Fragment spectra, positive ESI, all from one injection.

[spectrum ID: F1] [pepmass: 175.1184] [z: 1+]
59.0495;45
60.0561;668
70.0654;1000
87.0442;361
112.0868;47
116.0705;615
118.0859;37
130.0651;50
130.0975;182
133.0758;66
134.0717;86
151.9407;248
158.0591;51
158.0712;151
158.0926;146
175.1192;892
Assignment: Formula C6H14N4O2, ion [M+H]+. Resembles Arginine (N=C(N)NCCCC(N)C(=O)O) but not peak for peak; possibly an isomer. Elutes at 6.9 min.

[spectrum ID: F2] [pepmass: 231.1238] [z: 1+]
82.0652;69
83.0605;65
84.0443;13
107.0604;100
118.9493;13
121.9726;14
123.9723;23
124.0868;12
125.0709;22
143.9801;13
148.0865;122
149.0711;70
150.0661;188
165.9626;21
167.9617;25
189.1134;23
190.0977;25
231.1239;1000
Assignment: Ion C12H15N4O+, likely [M+H]+ of C12H14N4O; structure open. Estimated probability 0.95. Elutes at 6.7 min.
Ranked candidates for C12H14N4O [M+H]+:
  Cc1cc(-n2c(C)nc(C)cc2=O)nc(C)n1 (in silico) 0.06
  Cc1cc(N2N=C(C3CC3)CC2=O)nc(C)n1 0.04
  other 0.90

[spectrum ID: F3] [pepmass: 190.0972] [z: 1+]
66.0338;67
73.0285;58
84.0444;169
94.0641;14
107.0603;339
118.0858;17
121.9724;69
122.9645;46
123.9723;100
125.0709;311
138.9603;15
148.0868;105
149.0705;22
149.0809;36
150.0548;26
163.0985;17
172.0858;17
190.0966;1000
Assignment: Ion C10H12N3O+, likely [M+H]+ of C10H11N3O; structure open. Estimated probability 0.91. Elutes at 6.8 min.
Ranked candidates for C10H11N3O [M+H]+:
  Cc1cc(C)n2c(=O)cc(C)nc2n1 (in silico) 0.20
  other 0.80

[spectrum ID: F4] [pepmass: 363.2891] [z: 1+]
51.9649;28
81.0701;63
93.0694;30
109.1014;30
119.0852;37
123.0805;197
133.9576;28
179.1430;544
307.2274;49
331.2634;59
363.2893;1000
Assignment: Ion formula C23H39O3+; adduct and structure open. Likely class: Fatty Acyls. Estimated probability 0.96. Elutes at 6.7 min.

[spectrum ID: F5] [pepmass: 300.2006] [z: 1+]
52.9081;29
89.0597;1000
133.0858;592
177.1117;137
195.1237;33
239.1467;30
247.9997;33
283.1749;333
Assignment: C12H26O7, seen as [M+NH4]+; assigned to Hexaethylene glycol, OCCOCCOCCOCCOCCOCCO. Estimated probability 0.94. Elutes at 6.8 min.
Ranked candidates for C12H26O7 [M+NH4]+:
  Hexaethylene glycol, OCCOCCOCCOCCOCCOCCO 0.94
  other 0.06

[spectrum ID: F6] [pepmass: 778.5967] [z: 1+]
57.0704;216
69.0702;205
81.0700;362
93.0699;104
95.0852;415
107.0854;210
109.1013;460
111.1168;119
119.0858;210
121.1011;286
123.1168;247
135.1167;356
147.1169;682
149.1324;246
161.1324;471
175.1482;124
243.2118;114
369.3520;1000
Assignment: Ion C49H80NO6+, likely [M+NH4]+ of C49H76O6; structure open. Estimated probability 0.91. Elutes at 6.8 min.

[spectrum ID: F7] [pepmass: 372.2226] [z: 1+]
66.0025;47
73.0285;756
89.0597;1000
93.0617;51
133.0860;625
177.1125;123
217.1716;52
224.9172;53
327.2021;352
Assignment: Ion C15H34NO9+, likely [M+NH4]+ of C15H30O9; structure open. Estimated probability 0.99. Elutes at 6.9 min.
Ranked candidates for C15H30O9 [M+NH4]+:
  O=COCCOCCOCCOCCOCCOCCOCCO (in silico) 0.22
  O=C(O)CCOCCOCCOCCOCCOCCOCCO 0.05
  other 0.73

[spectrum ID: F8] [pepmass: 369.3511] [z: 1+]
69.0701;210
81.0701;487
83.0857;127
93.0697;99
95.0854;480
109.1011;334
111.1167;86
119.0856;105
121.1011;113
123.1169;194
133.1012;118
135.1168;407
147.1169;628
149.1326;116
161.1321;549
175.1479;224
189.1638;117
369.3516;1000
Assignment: Ion formula C27H45+; adduct and structure open. Estimated probability 1.00. Elutes at 6.8 min.

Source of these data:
Source given for the study: environmental samples
Acquired on: Q Exactive
Study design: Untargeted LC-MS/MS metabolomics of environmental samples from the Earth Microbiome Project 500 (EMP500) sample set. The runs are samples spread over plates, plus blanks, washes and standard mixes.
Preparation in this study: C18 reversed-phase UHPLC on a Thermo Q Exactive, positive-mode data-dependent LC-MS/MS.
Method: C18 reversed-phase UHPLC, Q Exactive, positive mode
Project: EMP 500 Metabolomics
MassIVE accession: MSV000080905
